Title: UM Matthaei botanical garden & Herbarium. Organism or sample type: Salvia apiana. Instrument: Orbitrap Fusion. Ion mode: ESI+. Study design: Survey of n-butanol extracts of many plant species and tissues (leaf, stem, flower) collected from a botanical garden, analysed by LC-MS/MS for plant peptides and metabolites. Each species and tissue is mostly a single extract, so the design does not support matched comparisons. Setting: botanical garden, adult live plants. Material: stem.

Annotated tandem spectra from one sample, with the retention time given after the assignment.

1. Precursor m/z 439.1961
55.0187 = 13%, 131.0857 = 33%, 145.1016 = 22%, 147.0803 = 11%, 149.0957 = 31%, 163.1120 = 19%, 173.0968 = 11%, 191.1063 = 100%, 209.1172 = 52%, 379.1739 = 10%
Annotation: Best ion formula, uncertain: C22H31O9+. Retention time: 372 s.
Peaks:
- 55.0187 = C3H3O+
- 131.0857 = C10H11+
- 145.1016 = C11H13+
- 147.0803 = C10H11O+
- 149.0957 = C10H13O+
- 163.1120 = C11H15O+
- 173.0968 = C12H13O+
- 191.1063 = C12H15O2+
- 209.1172 = C12H17O3+
- 379.1739 = C20H27O7+ loss of C2H4O2

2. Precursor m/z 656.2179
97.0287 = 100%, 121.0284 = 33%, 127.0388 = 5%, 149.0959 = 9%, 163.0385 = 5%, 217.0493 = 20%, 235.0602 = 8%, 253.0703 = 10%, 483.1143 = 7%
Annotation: Likely formula C29H34O16 ([M+NH4]+, ion C29H38NO16+). Retention time: 337 s.
Peaks:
- 97.0287 = C5H5O2+
- 121.0284 = C7H5O2+
- 127.0388 = C6H7O3+
- 149.0959 = C10H13O+
- 163.0385 = C9H7O3+
- 217.0493 = C12H9O4+
- 235.0602 = C12H11O5+
- 253.0703 = C12H13O6+
- 483.1143 = C21H23O13+

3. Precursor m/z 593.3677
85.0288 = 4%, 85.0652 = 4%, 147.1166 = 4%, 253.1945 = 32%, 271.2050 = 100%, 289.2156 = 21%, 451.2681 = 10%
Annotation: Likely formula C33H52O9 ([M+H]+, ion C33H53O9+). Likely class: Steroids and steroid derivatives. Retention time: 346 s.
Peaks:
- 85.0288 = C4H5O2+
- 85.0652 = C5H9O+
- 147.1166 = C11H15+
- 253.1945 = C19H25+
- 271.2050 = C19H27O+
- 289.2156 = C19H29O2+
- 451.2681 = C25H39O7+

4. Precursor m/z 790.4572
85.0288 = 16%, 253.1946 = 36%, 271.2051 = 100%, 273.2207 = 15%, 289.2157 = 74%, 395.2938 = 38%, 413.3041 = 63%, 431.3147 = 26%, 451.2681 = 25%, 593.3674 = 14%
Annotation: Likely formula C39H64O15 ([M+NH4]+, ion C39H68NO15+). Likely class: Steroids and steroid derivatives. Retention time: 347 s.
Peaks:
- 85.0288 = C4H5O2+
- 253.1946 = C19H25+
- 271.2051 = C19H27O+
- 273.2207 = C19H29O+
- 289.2157 = C19H29O2+
- 395.2938 = C27H39O2+
- 413.3041 = C27H41O3+
- 431.3147 = C27H43O4+
- 451.2681 = C25H39O7+
- 593.3674 = C33H53O9+

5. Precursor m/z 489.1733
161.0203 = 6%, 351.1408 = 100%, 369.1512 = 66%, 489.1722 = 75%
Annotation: Likely formula C23H30O10 ([M+Na]+, ion C23H30NaO10+). Retention time: 340 s.
Peaks:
- 161.0203 = C7H6NaO3+
- 351.1408 = C16H24NaO7+
- 369.1512 = C16H26NaO8+
- 489.1722 = precursor

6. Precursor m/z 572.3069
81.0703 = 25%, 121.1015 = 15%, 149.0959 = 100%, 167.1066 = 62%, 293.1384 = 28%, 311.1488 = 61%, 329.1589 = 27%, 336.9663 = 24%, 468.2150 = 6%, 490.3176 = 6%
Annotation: Likely formula C28H42O11 ([M+NH4]+, ion C28H46NO11+). Likely class: Saccharolipids. Retention time: 351 s.
Peaks:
- 81.0703 = C6H9+
- 121.1015 = C9H13+
- 149.0959 = C10H13O+
- 167.1066 = C10H15O2+
- 293.1384 = C16H21O5+
- 311.1488 = C16H23O6+
- 329.1589 = C16H25O7+
Chance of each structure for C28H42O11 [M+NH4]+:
- 44% CC(C)(O)C1CC=C(C(=O)OCC2OC(OCCC=CCC3C(=O)CCC3CC(=O)O)C(O)C(O)C2O)CC1
- 56% not listed

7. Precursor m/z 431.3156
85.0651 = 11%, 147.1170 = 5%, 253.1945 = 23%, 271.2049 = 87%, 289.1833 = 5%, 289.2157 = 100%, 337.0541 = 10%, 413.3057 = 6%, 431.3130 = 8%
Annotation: Composition C27H43O4+; not identified further. Retention time: 386 s.
Peaks:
- 85.0651 = C5H9O+
- 147.1170 = C11H15+
- 253.1945 = C19H25+
- 271.2049 = C19H27O+
- 289.2157 = C19H29O2+
- 413.3057 = C27H41O3+ loss of H2O
- 431.3130 = precursor

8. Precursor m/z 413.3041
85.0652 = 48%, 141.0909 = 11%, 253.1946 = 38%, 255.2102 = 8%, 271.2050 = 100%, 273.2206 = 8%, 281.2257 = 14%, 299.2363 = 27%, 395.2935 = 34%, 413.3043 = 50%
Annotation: Composition C27H41O3+; not identified further. Likely class: Steroids and steroid derivatives. Retention time: 348 s.
Peaks:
- 85.0652 = C5H9O+
- 141.0909 = C8H13O2+
- 253.1946 = C19H25+
- 255.2102 = C19H27+
- 271.2050 = C19H27O+
- 273.2206 = C19H29O+
- 281.2257 = C21H29+
- 299.2363 = C21H31O+
- 395.2935 = C27H39O2+ loss of H2O
- 413.3043 = precursor

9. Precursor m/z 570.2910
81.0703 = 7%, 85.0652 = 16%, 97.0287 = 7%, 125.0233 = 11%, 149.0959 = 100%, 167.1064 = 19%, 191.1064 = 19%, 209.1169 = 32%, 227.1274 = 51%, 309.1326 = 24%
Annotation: Likely formula C28H40O11 ([M+NH4]+, ion C28H44NO11+). Retention time: 335 s.
Peaks:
- 81.0703 = C6H9+
- 85.0652 = C5H9O+
- 97.0287 = C5H5O2+
- 125.0233 = C6H5O3+
- 149.0959 = C10H13O+
- 167.1064 = C10H15O2+
- 191.1064 = C12H15O2+
- 209.1169 = C12H17O3+
- 227.1274 = C12H19O4+
- 309.1326 = C16H21O6+

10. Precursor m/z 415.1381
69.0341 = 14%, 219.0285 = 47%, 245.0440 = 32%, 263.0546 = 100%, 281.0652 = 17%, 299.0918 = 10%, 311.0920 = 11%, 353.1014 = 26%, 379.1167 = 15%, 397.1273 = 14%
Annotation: Composition C22H23O8+; not identified further. Likely class: Flavonoids. Retention time: 325 s.
Peaks:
- 69.0341 = C4H5O+
- 219.0285 = C11H7O5+
- 245.0440 = C13H9O5+
- 263.0546 = C13H11O6+
- 281.0652 = C13H13O7+
- 299.0918 = C17H15O5+
- 311.0920 = C18H15O5+
- 353.1014 = C20H17O6+ loss of C2H6O2
- 379.1167 = C22H19O6+ loss of 2 H2O
- 397.1273 = C22H21O7+ loss of H2O

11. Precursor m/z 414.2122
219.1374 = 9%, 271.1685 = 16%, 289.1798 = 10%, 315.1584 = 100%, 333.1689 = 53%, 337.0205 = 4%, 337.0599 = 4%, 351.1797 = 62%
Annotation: Likely formula C20H28O8 ([M+NH4]+, ion C20H32NO8+). Retention time: 369 s.
Peaks:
- 219.1374 = C14H19O2+
- 271.1685 = C18H23O2+
- 289.1798 = C18H25O3+
- 315.1584 = C19H23O4+ loss of CH9NO4
- 333.1689 = C19H25O5+ loss of CH7NO3
- 351.1797 = C19H27O6+ loss of CH5NO2

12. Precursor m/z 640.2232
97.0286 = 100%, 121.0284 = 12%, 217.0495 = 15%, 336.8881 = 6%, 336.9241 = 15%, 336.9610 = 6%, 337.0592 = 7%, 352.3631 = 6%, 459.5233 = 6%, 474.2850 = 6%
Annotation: Likely formula C29H34O15 ([M+NH4]+, ion C29H38NO15+). Retention time: 339 s.
Peaks:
- 97.0286 = C5H5O2+
- 121.0284 = C7H5O2+
- 217.0495 = C12H9O4+
Chance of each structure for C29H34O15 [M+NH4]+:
- 13% O=C(O)CC(=O)OCC1OC(OCCc2ccccc2)C(OC2OCC(O)(COC(=O)c3ccc(O)cc3)C2O)C(O)C1O (in silico)
- 3% CCc1ccc(OC2OC(COC(=O)CC(=O)O)C(O)C(O)C2OC2OCC(O)(COC(=O)c3ccc(O)cc3)C2O)cc1 (in silico)
- 84% not listed

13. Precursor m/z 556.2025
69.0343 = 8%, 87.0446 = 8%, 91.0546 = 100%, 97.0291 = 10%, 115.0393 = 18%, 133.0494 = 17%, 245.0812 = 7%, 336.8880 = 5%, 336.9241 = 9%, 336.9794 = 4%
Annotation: Likely formula C25H30O13 ([M+NH4]+, ion C25H34NO13+). Retention time: 329 s.
Peaks:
- 69.0343 = C4H5O+
- 87.0446 = C4H7O2+
- 91.0546 = C7H7+
- 97.0291 = C5H5O2+
- 115.0393 = C5H7O3+
- 133.0494 = C5H9O4+
- 245.0812 = C14H13O4+
Chance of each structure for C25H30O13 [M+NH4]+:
- 8% O=C(OCc1ccccc1)c1cc(O)ccc1OC1OC(COC2OCC(O)C(O)C2O)C(O)C(O)C1O (in silico)
- 5% O=C(OCc1ccccc1)c1c(O)cccc1OC1OC(COC2OCC(O)C(O)C2O)C(O)C(O)C1O (in silico)
- 4% O=C(OCc1ccccc1)c1ccc(OC2OC(COC3OCC(O)C(O)C3O)C(O)C(O)C2O)cc1O
- 83% not listed

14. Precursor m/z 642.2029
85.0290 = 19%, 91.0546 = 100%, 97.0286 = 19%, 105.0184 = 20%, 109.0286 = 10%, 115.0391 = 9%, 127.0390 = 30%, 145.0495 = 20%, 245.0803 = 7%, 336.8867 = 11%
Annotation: Likely formula C28H32O16 ([M+NH4]+, ion C28H36NO16+). Retention time: 345 s.
Peaks:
- 85.0290 = C4H5O2+
- 91.0546 = C7H7+
- 97.0286 = C5H5O2+
- 105.0184 = C3H5O4+
- 109.0286 = C6H5O2+
- 115.0391 = C5H7O3+
- 127.0390 = C6H7O3+
- 145.0495 = C6H9O4+
- 245.0803 = C14H13O4+

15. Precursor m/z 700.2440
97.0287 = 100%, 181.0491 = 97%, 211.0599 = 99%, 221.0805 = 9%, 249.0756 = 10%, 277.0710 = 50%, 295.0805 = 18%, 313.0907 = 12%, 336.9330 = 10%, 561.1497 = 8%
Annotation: Likely formula C31H38O17 ([M+NH4]+, ion C31H42NO17+). Likely class: Tannins. Retention time: 336 s.
Peaks:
- 97.0287 = C5H5O2+
- 181.0491 = C9H9O4+
- 211.0599 = C10H11O5+
- 221.0805 = C12H13O4+
- 249.0756 = C13H13O5+
- 277.0710 = C14H13O6+
- 295.0805 = C14H15O7+
- 313.0907 = C14H17O8+

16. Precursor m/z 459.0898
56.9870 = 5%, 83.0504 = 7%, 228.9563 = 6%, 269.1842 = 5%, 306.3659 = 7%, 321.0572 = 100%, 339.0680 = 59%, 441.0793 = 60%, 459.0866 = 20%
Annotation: Likely formula C20H20O11 ([M+Na]+, ion C20H20NaO11+). Retention time: 342 s.
Peaks:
- 321.0572 = C13H14NaO8+
- 339.0680 = C13H16NaO9+
- 441.0793 = C20H18NaO10+ loss of H2O
- 459.0866 = precursor

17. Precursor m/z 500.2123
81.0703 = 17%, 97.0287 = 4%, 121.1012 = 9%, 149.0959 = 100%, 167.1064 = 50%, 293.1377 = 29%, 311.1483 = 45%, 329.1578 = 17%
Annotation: Likely formula C23H30O11 ([M+NH4]+, ion C23H34NO11+). Likely class: Saccharolipids. Retention time: 325 s.
Peaks:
- 81.0703 = C6H9+
- 97.0287 = C5H5O2+
- 121.1012 = C9H13+
- 149.0959 = C10H13O+
- 167.1064 = C10H15O2+
- 293.1377 = C16H21O5+
- 311.1483 = C16H23O6+
- 329.1578 = C16H25O7+

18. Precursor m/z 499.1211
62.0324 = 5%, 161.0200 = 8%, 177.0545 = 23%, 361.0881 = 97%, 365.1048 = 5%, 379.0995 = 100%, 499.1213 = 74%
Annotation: Likely formula C23H24O11 ([M+Na]+, ion C23H24NaO11+). Likely class: Cinnamic acids and derivatives. Retention time: 328 s.
Peaks:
- 161.0200 = C7H6NaO3+
- 177.0545 = C10H9O3+
- 361.0881 = C16H18NaO8+
- 379.0995 = C16H20NaO9+
- 499.1213 = precursor
Chance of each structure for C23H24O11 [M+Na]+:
- 49% COc1cc(C=CC(=O)OCC2OC(Oc3ccccc3C(=O)O)C(O)C(O)C2O)ccc1O
- 51% not listed

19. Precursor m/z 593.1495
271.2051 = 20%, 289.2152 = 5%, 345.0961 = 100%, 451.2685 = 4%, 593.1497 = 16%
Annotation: Best ion formula, uncertain: C27H29O15+. Retention time: 349 s.
Peaks:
- 345.0961 = C18H17O7+
- 593.1497 = precursor

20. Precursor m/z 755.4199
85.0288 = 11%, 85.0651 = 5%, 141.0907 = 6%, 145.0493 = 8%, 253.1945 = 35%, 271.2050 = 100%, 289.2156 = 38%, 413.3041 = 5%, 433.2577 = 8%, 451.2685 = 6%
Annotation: Composition C39H63O14+; not identified further. Likely class: Steroids and steroid derivatives. Retention time: 346 s.
Peaks:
- 85.0288 = C4H5O2+
- 85.0651 = C5H9O+
- 141.0907 = C8H13O2+
- 145.0493 = C6H9O4+
- 253.1945 = C19H25+
- 271.2050 = C19H27O+
- 289.2156 = C19H29O2+
- 413.3041 = C27H41O3+
- 433.2577 = C25H37O6+
- 451.2685 = C25H39O7+

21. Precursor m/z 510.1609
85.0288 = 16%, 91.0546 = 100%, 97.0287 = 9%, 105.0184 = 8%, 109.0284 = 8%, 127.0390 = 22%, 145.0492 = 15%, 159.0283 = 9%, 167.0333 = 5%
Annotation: Likely formula C23H24O12 ([M+NH4]+, ion C23H28NO12+). Retention time: 365 s.
Peaks:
- 85.0288 = C4H5O2+
- 91.0546 = C7H7+
- 97.0287 = C5H5O2+
- 105.0184 = C3H5O4+
- 109.0284 = C6H5O2+
- 127.0390 = C6H7O3+
- 145.0492 = C6H9O4+
- 159.0283 = C6H7O5+
- 167.0333 = C8H7O4+

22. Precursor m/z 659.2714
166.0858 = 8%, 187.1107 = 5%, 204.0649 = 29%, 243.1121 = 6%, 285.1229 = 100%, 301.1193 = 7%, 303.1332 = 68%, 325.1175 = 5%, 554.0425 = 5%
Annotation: Likely formula C35H38N4O9 ([M+H]+, ion C35H39N4O9+). Likely class: Tetrapyrroles and derivatives. Retention time: 353 s.
Peaks:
- 166.0858 = C9H12NO2+
- 204.0649 = C11H10NO3+
- 243.1121 = C14H15N2O2+
- 285.1229 = C16H17N2O3+
- 301.1193 = C16H17N2O4+
- 303.1332 = C16H19N2O4+
- 325.1175 = C18H17N2O4+
Chance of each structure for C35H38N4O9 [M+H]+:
- 20% COC(=O)C1C(=O)c2c([nH]c(Cc3[nH]c(C=O)c(C)c3CCO)c2C)C1c1[nH]c(C=C2NC(=O)C(C3CO3)=C2C)c(C)c1CCC(=O)O (in silico)
- 80% not listed

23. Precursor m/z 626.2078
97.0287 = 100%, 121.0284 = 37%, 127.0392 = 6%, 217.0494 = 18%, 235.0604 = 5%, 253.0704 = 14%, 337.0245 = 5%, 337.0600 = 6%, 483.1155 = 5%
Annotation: Likely formula C28H32O15 ([M+NH4]+, ion C28H36NO15+). Retention time: 376 s.
Peaks:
- 97.0287 = C5H5O2+
- 121.0284 = C7H5O2+
- 127.0392 = C6H7O3+
- 217.0494 = C12H9O4+
- 235.0604 = C12H11O5+
- 253.0704 = C12H13O6+
- 337.0245 = C7H13O15+
- 337.0600 = C8H17O14+
- 483.1155 = C21H23O13+
Chance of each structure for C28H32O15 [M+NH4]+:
- 15% O=C(O)CC(=O)OCC1OC(OCc2ccccc2)C(OC2OCC(O)(COC(=O)c3ccc(O)cc3)C2O)C(O)C1O (in silico)
- 85% not listed

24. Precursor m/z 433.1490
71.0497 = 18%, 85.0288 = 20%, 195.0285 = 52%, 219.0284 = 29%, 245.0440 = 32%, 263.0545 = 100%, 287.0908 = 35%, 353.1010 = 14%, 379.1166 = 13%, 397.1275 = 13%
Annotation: Composition C22H25O9+; not identified further. Retention time: 325 s.
Peaks:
- 71.0497 = C4H7O+
- 85.0288 = C4H5O2+
- 195.0285 = C9H7O5+
- 219.0284 = C11H7O5+
- 245.0440 = C13H9O5+
- 263.0545 = C13H11O6+
- 287.0908 = C16H15O5+
- 353.1010 = C20H17O6+ loss of C2H8O3
- 379.1166 = C22H19O6+ loss of 3 H2O
- 397.1275 = C22H21O7+ loss of 2 H2O

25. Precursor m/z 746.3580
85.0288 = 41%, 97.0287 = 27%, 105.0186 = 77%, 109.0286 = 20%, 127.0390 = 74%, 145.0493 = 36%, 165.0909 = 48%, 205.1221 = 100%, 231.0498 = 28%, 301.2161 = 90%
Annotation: Likely formula C35H52O16 ([M+NH4]+, ion C35H56NO16+). Likely class: Prenol lipids. Retention time: 347 s.
Peaks:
- 85.0288 = C4H5O2+
- 97.0287 = C5H5O2+
- 105.0186 = C3H5O4+
- 109.0286 = C6H5O2+
- 127.0390 = C6H7O3+
- 145.0493 = C6H9O4+
- 165.0909 = C10H13O2+
- 205.1221 = C13H17O2+
- 231.0498 = C9H11O7+
- 301.2161 = C20H29O2+

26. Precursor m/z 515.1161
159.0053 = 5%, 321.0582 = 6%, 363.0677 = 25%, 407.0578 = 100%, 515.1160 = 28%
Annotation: Likely formula C23H24O12 ([M+Na]+, ion C23H24NaO12+). Retention time: 376 s.
Peaks:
- 159.0053 = C7H4NaO3+
- 321.0582 = C13H14NaO8+
- 363.0677 = C15H16NaO9+
- 407.0578 = C16H16NaO11+
- 515.1160 = precursor

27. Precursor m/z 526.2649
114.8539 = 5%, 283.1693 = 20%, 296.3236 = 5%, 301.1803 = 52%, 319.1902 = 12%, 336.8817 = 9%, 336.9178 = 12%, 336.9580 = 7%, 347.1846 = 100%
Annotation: Likely formula C26H36O10 ([M+NH4]+, ion C26H40NO10+). Retention time: 331 s.
Peaks:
- 283.1693 = C19H23O2+
- 301.1803 = C19H25O3+
- 319.1902 = C19H27O4+
- 347.1846 = C20H27O5+

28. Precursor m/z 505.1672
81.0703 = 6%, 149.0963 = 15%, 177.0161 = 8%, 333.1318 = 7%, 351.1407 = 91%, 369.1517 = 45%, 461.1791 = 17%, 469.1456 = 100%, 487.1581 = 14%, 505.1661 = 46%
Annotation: Likely formula C23H30O11 ([M+Na]+, ion C23H30NaO11+). Likely class: Saccharolipids. Retention time: 325 s.
Peaks:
- 81.0703 = C6H9+
- 149.0963 = C10H13O+
- 177.0161 = C7H6NaO4+
- 351.1407 = C16H24NaO7+
- 369.1517 = C16H26NaO8+
- 461.1791 = C22H30NaO9+ loss of CO2
- 487.1581 = C23H28NaO10+ loss of H2O
- 505.1661 = precursor
Chance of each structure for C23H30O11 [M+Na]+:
- 12% CC(C)(O)C1CC=C(C(=O)OCC2OC(Oc3ccc(O)c(C(=O)O)c3)C(O)C(O)C2O)CC1 (in silico)
- 5% CC(C)(O)C1CC=C(C(=O)OCC2OC(Oc3ccc(C(=O)O)c(O)c3)C(O)C(O)C2O)CC1 (in silico)
- 83% not listed
